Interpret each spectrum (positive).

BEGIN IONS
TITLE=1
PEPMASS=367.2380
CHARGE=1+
51.0042 23
139.0690 23
156.0797 25
176.1433 640 C12H18N+ (piece *C(CC)(Cc1ccccc1)N(C)C)
190.0862 260 C11H12NO2+ (piece *C(=O)c1ccc(N2CCOCC2)cc1)
202.0777 201
204.0249 23
228.9680 26
294.1855 320 C20H24NO+ (loss of C3H7NO)
322.1801 229 C21H24NO2+ (loss of C2H7N)
367.2380 999 C23H31N2O2+ (precursor)
END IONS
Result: [M+H]+ of 2-Benzyl-2-dimethylamino-1-(4-morpholinophenyl)-1-butanone (C23H30N2O2); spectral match. CCC(Cc1ccccc1)(C(=O)c1ccc(N2CCOCC2)cc1)N(C)C. tR 2.6 min. Collision energy 23.

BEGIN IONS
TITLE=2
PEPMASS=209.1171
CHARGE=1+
59.0491 77 C3H7O+
83.0856 87 C6H11+
95.0855 199 C7H11+
109.1012 83 C8H13+
125.0961 218 C8H13O+ (loss of C4H4O2)
135.0805 683 C9H11O+ (loss of C3H6O2)
135.1167 159 C10H15+ (loss of C2H2O3)
151.1480 105
153.1275 267 C10H17O+ (loss of C2O2)
167.1434 93
191.1795 90
209.1172 999 C12H17O3+ (precursor)
END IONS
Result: Ion formula C12H17O3+; adduct and structure open. tR 2.7 min. Collision energy 23.

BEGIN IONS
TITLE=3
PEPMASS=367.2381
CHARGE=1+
176.1432 552 C12H18N+ (piece *C(CC)(Cc1ccccc1)N(C)C)
187.9830 77
190.0866 227 C11H12NO2+ (piece *C(=O)c1ccc(N2CCOCC2)cc1)
238.9284 77
294.1860 254 C20H24NO+ (loss of C3H7NO)
319.9090 69
322.1804 178 C21H24NO2+ (loss of C2H7N)
367.2380 999 C23H31N2O2+ (precursor)
END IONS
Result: C23H30N2O2, seen as [M+H]+; assigned to 2-Benzyl-2-dimethylamino-1-(4-morpholinophenyl)-1-butanone, CCC(Cc1ccccc1)(C(=O)c1ccc(N2CCOCC2)cc1)N(C)C. tR 2.8 min. Collision energy 23.
Ranked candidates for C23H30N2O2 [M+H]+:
- 2-Benzyl-2-dimethylamino-1-(4-morpholinophenyl)-1-butanone, CCC(Cc1ccccc1)(C(=O)c1ccc(N2CCOCC2)cc1)N(C)C 0.92
- something else 0.08

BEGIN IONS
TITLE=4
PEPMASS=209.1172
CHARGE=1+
59.0493 31 C3H7O+
69.0698 32 C5H9+
83.0856 50 C6H11+
95.0856 78 C7H11+
109.1012 44 C8H13+
121.1011 36 C9H13+ (loss of C3H4O3)
125.0960 112 C8H13O+ (loss of C4H4O2)
131.0490 34 C9H7O+ (loss of C3H10O2)
135.0804 552 C9H11O+ (loss of C3H6O2)
135.1169 83 C10H15+ (loss of C2H2O3)
149.1325 29
151.1479 37
153.1275 125 C10H17O+ (loss of C2O2)
167.1429 35
191.1797 69
202.0777 163
209.1171 999 C12H17O3+ (precursor)
END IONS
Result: Ion formula C12H17O3+; adduct and structure open. tR 2.8 min. Collision energy 23.

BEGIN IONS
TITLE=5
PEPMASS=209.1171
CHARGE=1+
59.0032 29
135.0804 778 C9H11O+ (loss of C3H6O2)
202.0660 47
202.0894 42
209.1172 999 C12H17O3+ (precursor)
END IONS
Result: Ion formula C12H17O3+; adduct and structure open. tR 3.7 min. Collision energy 23.

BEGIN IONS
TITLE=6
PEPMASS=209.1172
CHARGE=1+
135.0804 657 C9H11O+ (loss of C3H6O2)
151.8935 25
181.9175 21
197.7782 23
209.1171 999 C12H17O3+ (precursor)
END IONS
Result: Ion formula C12H17O3+; adduct and structure open. tR 3.9 min. Collision energy 23.

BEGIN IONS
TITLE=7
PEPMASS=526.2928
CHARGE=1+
76.0637 95
133.0857 92
191.7941 100
202.0658 165 C15H8N+
202.0893 174
228.9598 101
228.9723 110
274.8625 84
299.0974 80
385.2735 999 C25H37O3+
466.1086 85
489.8820 93
END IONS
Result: Level 3: LPE 22:6 | C27H44NO7P | [M+H]+. Double-bond position and branching are not determined. tR 4.0 min. Collision energy 23.

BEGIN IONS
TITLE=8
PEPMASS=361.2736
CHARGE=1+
67.0543 88 C5H7+
79.0544 63 C6H7+
81.0699 118 C6H9+
88.9783 82
91.0543 78 C7H7+
93.0700 81 C7H9+
95.0855 95 C7H11+
109.1016 46 C8H13+
117.0701 58 C9H9+
119.0854 128 C9H11+
129.0548 99 C6H9O3+
133.1012 69 C10H13+
147.1172 65 C11H15+
161.1327 53 C12H17+
203.1796 146 C15H23+
220.2261 52
269.2266 79 C20H29+ (loss of C3H8O3)
348.0524 47
361.2735 999 C23H37O3+ (precursor)
END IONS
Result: Ion formula C23H37O3+; adduct and structure open. tR 4.0 min. Collision energy 23.

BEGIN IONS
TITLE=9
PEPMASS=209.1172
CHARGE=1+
135.0804 730 C9H11O+ (loss of C3H6O2)
209.1172 999 C12H17O3+ (precursor)
END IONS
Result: Ion formula C12H17O3+; adduct and structure open. tR 4.1 min. Collision energy 23.

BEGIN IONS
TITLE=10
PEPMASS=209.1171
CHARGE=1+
135.0804 680 C9H11O+ (loss of C3H6O2)
209.1173 999 C12H17O3+ (precursor)
END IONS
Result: Ion formula C12H17O3+; adduct and structure open. tR 4.3 min. Collision energy 23.

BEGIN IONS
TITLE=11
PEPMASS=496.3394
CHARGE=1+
184.0733 999 C5H15NO4P+
202.0895 32
478.3278 44 C24H49NO6P+ (loss of H2O)
496.3381 161 C24H51NO7P+ (precursor)
END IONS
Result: Lipid: LPC 16:0 (C24H50NO7P, [M+H]+). tR 4.3 min. Collision energy 23.

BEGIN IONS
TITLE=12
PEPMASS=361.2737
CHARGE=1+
67.0542 107 C5H7+
69.0699 65 C5H9+
77.0160 36
79.0541 63 C6H7+
81.0698 146 C6H9+
83.0853 38 C6H11+
91.0542 80 C7H7+
93.0698 85 C7H9+
95.0856 122 C7H11+
105.0697 51 C8H9+
107.0856 51 C8H11+
109.1010 47 C8H13+
117.0697 69 C9H9+
119.0854 148 C9H11+
121.1011 59 C9H13+
129.0545 113 C6H9O3+
131.0854 44 C10H11+
133.1009 103 C10H13+
145.1011 36 C11H13+
147.1164 40 C11H15+
149.1322 45 C11H17+
157.1009 55 C12H13+
175.1483 38 C13H19+
203.0825 133
203.1799 153 C15H23+
228.9675 54
269.2261 110 C20H29+ (loss of C3H8O3)
361.2735 999 C23H37O3+ (precursor)
END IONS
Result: Ion formula C23H37O3+; adduct and structure open. tR 4.3 min. Collision energy 23.

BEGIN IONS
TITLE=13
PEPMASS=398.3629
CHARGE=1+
116.1071 598 C6H14NO+
134.1176 410 C6H16NO2+
169.1273 139
317.7423 173
380.3527 533 C24H46NO2+ (loss of H2O)
398.3633 999 C24H48NO3+ (precursor)
END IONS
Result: Ion formula C24H48NO3+; adduct and structure open. tR 4.4 min. Collision energy 23.

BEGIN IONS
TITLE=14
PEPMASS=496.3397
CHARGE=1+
104.1069 69 C5H14NO+
184.0732 999 C5H15NO4P+
478.3289 41 C24H49NO6P+ (loss of H2O)
496.3392 298 C24H51NO7P+ (precursor)
END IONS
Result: Ion formula C24H51NO7P+; adduct and structure open. tR 4.5 min. Collision energy 23.

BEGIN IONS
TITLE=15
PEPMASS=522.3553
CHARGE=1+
184.0733 999 C5H15NO4P+
504.3452 31
522.3561 143 C26H53NO7P+ (precursor)
END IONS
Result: Ion formula C26H53NO7P+; adduct and structure open. Likely class: Glycerophospholipids. tR 4.5 min. Collision energy 23.

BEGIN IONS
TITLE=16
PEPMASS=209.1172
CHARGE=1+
135.0804 699 C9H11O+ (loss of C3H6O2)
149.0232 29
209.1172 999 C12H17O3+ (precursor)
END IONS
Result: Ion formula C12H17O3+; adduct and structure open. tR 4.6 min. Collision energy 23.

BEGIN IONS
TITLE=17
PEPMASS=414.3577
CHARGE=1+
60.0807 15 C3H10N+
85.0284 57 C4H5O2+
116.1036 7
119.0851 9 C9H11+
137.0355 7
160.1156 7
167.0040 7
228.9595 9
228.9718 10
253.2520 8 C17H33O+
302.1430 7
355.2842 71 C21H39O4+ (loss of C3H9N)
414.3573 999 C24H48NO4+ (precursor)
END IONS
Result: acylcarnitine; CAR 17:0; C24H47NO4; [M+H]+. Branching and the place of the chain on the backbone are not determined. tR 4.6 min. Collision energy 23.

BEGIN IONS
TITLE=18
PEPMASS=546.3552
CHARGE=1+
184.0733 999 C5H15NO4P+
528.3451 40 C28H51NO6P+ (loss of H2O)
546.3547 160 C28H53NO7P+ (precursor)
END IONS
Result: Level 3: LPC 20:3 | C28H52NO7P | [M+H]+. tR 4.7 min. Collision energy 23.

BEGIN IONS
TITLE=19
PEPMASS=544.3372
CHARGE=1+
74.9843 42
86.0965 57 C5H12N+
93.0502 45
104.1071 130 C5H14NO+
146.9817 94 C2H5NaO4P+
180.1432 51
184.0733 471
295.2077 43
330.1201 46
382.9469 54
437.4562 43
485.2636 842 C23H43NaO7P+ (loss of C3H9N)
485.3066 70
544.3367 999 C26H52NNaO7P+ (precursor)
END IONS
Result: C26H52NNaO7P+; most likely C26H52NO7P as [M+Na]+. No structure assigned. tR 4.7 min. Collision energy 23.

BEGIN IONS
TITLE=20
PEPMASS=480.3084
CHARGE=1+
115.8449 79
154.0851 94
171.1949 83
181.1219 91 C11H17O2+
189.8020 85
228.9694 139
271.7422 87
327.3394 88
339.2896 999 C21H39O3+
340.2933 109
END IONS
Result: Lipid: LPE 18:1 (C23H46NO7P, [M+H]+). The chain is known only by its carbons and double bonds. tR 4.8 min. Collision energy 23.

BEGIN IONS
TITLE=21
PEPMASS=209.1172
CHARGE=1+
135.0805 731 C9H11O+ (loss of C3H6O2)
149.0236 23
209.1173 999 C12H17O3+ (precursor)
END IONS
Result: Ion formula C12H17O3+; adduct and structure open. tR 4.8 min. Collision energy 23.

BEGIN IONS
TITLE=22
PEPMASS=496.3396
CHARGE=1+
104.1069 395 C5H14NO+
127.0898 30
184.0734 733 C5H15NO4P+
228.9712 58
453.2826 46
478.3287 158 C24H49NO6P+ (loss of H2O)
496.3386 999 C24H51NO7P+ (precursor)
END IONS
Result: [M+H]+ of LPC 16:0, C24H50NO7P (rule-based lipid annotation). The spectrum gives chain length, not branching or attachment site. tR 4.8 min. Collision energy 23.

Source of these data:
Species: Homo sapiens
Acquired on: Thermo Orbitrap Exploris 240
Study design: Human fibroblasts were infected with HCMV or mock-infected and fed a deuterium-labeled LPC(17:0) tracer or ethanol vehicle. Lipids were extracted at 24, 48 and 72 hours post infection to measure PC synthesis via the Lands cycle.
Sample metadata: treatment: HCMV infection (TB40/E-GFP); strain: HFF-hTERT fibroblasts; material: cultured fibroblast cells; time: 24 hours post infection
Study: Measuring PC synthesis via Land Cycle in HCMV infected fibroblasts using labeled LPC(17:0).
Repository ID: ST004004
